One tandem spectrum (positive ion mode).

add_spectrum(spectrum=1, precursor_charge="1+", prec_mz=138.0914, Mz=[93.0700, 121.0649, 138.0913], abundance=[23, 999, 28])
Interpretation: Composition C8H12NO+; not identified further. It comes off at 325 s. Energy setting: 30.
Fragment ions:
138.0913 C8H12NO+ precursor
121.0649 C8H9O+

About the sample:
Organism: Arabidopsis thaliana
Acquired on: Thermo Q Exactive HF hybrid Orbitrap
Method: HILIC amide, positive mode
Material: plant tissue
Title: Arabidopsis Nit1 knockout metabolomics
Repository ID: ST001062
